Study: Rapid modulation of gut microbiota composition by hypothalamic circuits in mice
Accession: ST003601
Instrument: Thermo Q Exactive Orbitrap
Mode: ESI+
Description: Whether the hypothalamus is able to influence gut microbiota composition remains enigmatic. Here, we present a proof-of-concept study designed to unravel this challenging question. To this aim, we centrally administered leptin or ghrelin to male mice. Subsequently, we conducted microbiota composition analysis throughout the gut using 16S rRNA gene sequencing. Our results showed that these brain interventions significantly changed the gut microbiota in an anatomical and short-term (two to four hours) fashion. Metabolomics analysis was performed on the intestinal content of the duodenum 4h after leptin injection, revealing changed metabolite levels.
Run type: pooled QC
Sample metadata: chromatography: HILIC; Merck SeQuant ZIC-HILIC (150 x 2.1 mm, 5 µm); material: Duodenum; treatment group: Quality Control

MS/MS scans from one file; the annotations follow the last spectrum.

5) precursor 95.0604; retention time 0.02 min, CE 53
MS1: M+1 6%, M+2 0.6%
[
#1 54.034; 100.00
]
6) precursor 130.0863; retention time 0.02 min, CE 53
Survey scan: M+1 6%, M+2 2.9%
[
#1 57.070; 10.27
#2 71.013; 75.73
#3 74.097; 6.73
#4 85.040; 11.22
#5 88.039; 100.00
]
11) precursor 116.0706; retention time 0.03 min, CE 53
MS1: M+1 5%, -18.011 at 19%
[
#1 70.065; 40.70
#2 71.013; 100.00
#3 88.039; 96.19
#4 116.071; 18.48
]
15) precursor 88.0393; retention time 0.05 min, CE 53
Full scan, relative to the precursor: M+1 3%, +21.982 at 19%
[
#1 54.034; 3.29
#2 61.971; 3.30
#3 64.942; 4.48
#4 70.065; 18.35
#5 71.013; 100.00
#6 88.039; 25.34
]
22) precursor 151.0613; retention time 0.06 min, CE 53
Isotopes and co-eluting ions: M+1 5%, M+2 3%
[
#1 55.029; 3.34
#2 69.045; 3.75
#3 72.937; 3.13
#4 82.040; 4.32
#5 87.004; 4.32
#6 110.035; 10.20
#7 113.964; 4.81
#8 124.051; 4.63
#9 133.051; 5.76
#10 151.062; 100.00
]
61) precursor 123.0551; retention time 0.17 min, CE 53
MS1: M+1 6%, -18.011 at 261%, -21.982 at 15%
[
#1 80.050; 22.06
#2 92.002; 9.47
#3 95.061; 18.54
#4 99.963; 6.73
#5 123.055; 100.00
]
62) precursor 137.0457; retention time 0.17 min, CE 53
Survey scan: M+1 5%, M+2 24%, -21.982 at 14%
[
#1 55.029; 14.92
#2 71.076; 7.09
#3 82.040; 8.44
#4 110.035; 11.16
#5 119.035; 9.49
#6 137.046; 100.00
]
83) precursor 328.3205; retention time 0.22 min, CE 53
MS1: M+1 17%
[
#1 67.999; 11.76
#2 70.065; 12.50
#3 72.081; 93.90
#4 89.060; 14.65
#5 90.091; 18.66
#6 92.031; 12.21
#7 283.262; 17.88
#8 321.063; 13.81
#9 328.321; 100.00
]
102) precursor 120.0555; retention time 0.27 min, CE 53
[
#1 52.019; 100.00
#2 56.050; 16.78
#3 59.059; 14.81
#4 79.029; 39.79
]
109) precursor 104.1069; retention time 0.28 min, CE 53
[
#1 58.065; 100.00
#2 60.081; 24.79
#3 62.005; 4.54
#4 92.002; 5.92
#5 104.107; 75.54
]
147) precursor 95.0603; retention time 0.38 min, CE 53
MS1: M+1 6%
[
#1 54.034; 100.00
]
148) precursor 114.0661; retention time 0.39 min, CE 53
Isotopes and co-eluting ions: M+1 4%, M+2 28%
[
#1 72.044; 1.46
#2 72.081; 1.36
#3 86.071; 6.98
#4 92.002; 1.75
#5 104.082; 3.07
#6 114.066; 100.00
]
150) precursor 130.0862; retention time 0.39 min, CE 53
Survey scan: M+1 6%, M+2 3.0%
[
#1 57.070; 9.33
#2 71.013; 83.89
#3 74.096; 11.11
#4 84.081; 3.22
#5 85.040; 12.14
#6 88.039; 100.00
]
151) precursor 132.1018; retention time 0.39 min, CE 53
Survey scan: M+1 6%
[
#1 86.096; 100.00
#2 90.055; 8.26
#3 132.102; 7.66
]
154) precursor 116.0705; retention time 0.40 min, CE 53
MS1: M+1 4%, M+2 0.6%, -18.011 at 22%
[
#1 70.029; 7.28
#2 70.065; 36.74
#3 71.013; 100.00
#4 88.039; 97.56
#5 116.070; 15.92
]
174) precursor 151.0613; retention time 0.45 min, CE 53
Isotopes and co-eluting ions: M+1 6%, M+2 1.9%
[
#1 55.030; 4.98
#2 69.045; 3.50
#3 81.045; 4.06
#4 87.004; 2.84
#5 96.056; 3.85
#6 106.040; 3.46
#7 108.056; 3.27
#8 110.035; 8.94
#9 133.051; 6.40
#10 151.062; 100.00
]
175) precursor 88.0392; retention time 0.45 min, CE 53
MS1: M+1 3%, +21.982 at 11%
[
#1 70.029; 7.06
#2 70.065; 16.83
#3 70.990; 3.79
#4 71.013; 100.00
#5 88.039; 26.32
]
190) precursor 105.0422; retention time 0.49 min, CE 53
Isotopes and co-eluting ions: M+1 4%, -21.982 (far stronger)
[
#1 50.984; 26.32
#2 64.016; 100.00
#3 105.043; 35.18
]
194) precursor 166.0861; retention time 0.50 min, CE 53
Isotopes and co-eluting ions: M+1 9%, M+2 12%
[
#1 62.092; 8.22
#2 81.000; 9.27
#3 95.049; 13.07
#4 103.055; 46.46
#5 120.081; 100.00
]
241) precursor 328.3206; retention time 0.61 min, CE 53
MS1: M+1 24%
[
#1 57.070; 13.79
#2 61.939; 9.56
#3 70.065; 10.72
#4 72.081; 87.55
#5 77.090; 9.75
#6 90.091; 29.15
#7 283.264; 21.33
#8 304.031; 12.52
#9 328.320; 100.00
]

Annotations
5 (95.0604): The ion is C5H7N2+.
Fragment ions: 54.034 = C3H4N+
6 (130.0863): Ion C6H12NO2+, likely [M+H]+ of C6H11NO2; structure open.
Fragment ions: 57.070 = C4H9+; 71.013 = C3H3O2+; 74.097 = C4H12N+; 88.039 = C3H6NO2+
Candidates for C6H11NO2 [M+H]+, with the chance of each: 9% CC(C)NC(=O)C=CO (in silico); 3% 3-propoxyprop-2-enamide, CCCOC=CC(N)=O; 3% 3-hydroxy-N-propylprop-2-enamide, CCCNC(=O)C=CO; 85% something else
11 (116.0706): Ion C5H10NO2+, likely [M+H]+ of C5H9NO2; structure open.
Fragment ions: 70.065 = C4H8N+; 71.013 = C3H3O2+; 88.039 = C3H6NO2+; 116.071 = precursor
15 (88.0393): The ion is C3H6NO2+.
Fragment ions: 71.013 = C3H3O2+; 88.039 = precursor
22 (151.0613): The ion is C6H7N4O+. Likely class: Imidazopyrimidines.
Fragment ions: 55.029 = C2H3N2+; 69.045 = C3H5N2+; 82.040 = C3H4N3+; 110.035 = C4H4N3O+; 124.051 = C5H6N3O+; 133.051 = C6H5N4+; 151.062 = precursor
61 (123.0551): The ion is C6H7N2O+.
Fragment ions: 80.050 = C5H6N+; 95.061 = C5H7N2+; 123.055 = precursor
62 (137.0457): Ion C5H5N4O+, likely [M+H]+ of C5H4N4O; structure open.
Fragment ions: 55.029 = C2H3N2+; 82.040 = C3H4N3+; 110.035 = C4H4N3O+; 119.035 = C5H3N4+; 137.046 = precursor
Candidates for C5H4N4O [M+H]+, with the chance of each: 30% Allopurinol, Oc1ncnc2n[nH]cc12; 7% Hypoxanthine, Oc1ncnc2nc[nH]c12; 63% something else
83 (328.3205): Ion C20H42NO2+, likely [M+H]+ of C20H41NO2; structure open.
Fragment ions: 70.065 = C4H8N+; 72.081 = C4H10N+; 90.091 = C4H12NO+; 328.321 = precursor
Candidates for C20H41NO2 [M+H]+, with the chance of each: 25% 1-(dimethylamino)ethyl hexadecanoate, CCCCCCCCCCCCCCCC(=O)OC(C)N(C)C; 17% 2-(dimethylamino)ethyl hexadecanoate, CCCCCCCCCCCCCCCC(=O)OCCN(C)C; 58% something else
102 (120.0555): The ion is C6H6N3+.
Fragment ions: 52.019 = C3H2N+; 79.029 = C4H3N2+
109 (104.1069): The ion is C5H14NO+. Likely class: Organonitrogen compounds.
Fragment ions: 58.065 = C3H8N+; 60.081 = C3H10N+; 104.107 = precursor
147 (95.0603): The ion is C5H7N2+.
Fragment ions: 54.034 = C3H4N+
148 (114.0661): The ion is C4H8N3O+.
Fragment ions: 72.044 = C3H6NO+; 86.071 = C3H8N3+; 114.066 = precursor
Candidates, with the chance of each: 14% Creatinine, Cn1cc(O)nc1N as [M+H]+; 12% Creatine, CN(CC(=O)O)C(=N)N as [M+H-H2O]+; 74% something else
150 (130.0862): Ion C6H12NO2+, likely [M+H]+ of C6H11NO2; structure open.
Fragment ions: 57.070 = C4H9+; 71.013 = C3H3O2+; 74.096 = C4H12N+; 88.039 = C3H6NO2+
Candidates for C6H11NO2 [M+H]+, with the chance of each: 9% CC(C)NC(=O)C=CO (in silico); 3% 3-propoxyprop-2-enamide, CCCOC=CC(N)=O; 3% 3-hydroxy-N-propylprop-2-enamide, CCCNC(=O)C=CO; 85% something else
151 (132.1018): Ion C6H14NO2+, likely [M+H]+ of C6H13NO2; structure open. Likely class: Carboxylic acids and derivatives.
Fragment ions: 86.096 = C5H12N+; 90.055 = C3H8NO2+; 132.102 = precursor
Candidates for C6H13NO2 [M+H]+, with the chance of each: 25% Leucine, CC(C)CC(N)C(=O)O; 4% 2-(propylamino)propanoic acid, CCCNC(C)C(=O)O; 4% 2-(propan-2-ylamino)propanoic acid, CC(C)NC(C)C(=O)O; 67% something else
154 (116.0705): Ion C5H10NO2+, likely [M+H]+ of C5H9NO2; structure open.
Fragment ions: 70.029 = C3H4NO+; 70.065 = C4H8N+; 71.013 = C3H3O2+; 88.039 = C3H6NO2+; 116.070 = precursor
174 (151.0613): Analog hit: Hypoxanthine | O=c1[nH]cnc2[nH]cnc12 | [M+H]+ | delta +14.0157 | +CH2. So [M+H]+ of C6H6N4O. The scaffold is a hypothesis.
Fragment ions: 55.030 = C2H3N2+; 69.045 = C3H5N2+; 81.045 = C4H5N2+; 96.056 = C4H6N3+; 106.040 = C5H4N3+; 108.056 = C5H6N3+; 110.035 = C4H4N3O+; 133.051 = C6H5N4+; 151.062 = precursor
175 (88.0392): The ion is C3H6NO2+.
Fragment ions: 70.029 = C3H4NO+; 71.013 = C3H3O2+; 88.039 = precursor
190 (105.0422): The ion is C4H6N2Na+. This ion alone may not settle the call.
Fragment ions: 64.016 = C2H3NNa+; 105.043 = precursor
194 (166.0861): Best structure, with high confidence: Phenylalanine, NC(Cc1ccccc1)C(=O)O (C9H11NO2, [M+H]+).
Fragment ions: 95.049 = C6H7O+; 103.055 = C8H7+; 120.081 = C8H10N+ phenylalanine immonium
Candidates for C9H11NO2 [M+H]+, with the chance of each: 93% Phenylalanine, NC(Cc1ccccc1)C(=O)O; 7% something else
241 (328.3206): Ion C20H42NO2+, likely [M+H]+ of C20H41NO2; structure open. Likely class: Fatty Acyls.
Fragment ions: 57.070 = C4H9+; 70.065 = C4H8N+; 72.081 = C4H10N+; 90.091 = C4H12NO+; 283.264 = C18H35O2+; 328.320 = precursor
Candidates for C20H41NO2 [M+H]+, with the chance of each: 16% 2-(dimethylamino)ethyl hexadecanoate, CCCCCCCCCCCCCCCC(=O)OCCN(C)C; 9% 1-(dimethylamino)ethyl hexadecanoate, CCCCCCCCCCCCCCCC(=O)OC(C)N(C)C; 75% something else
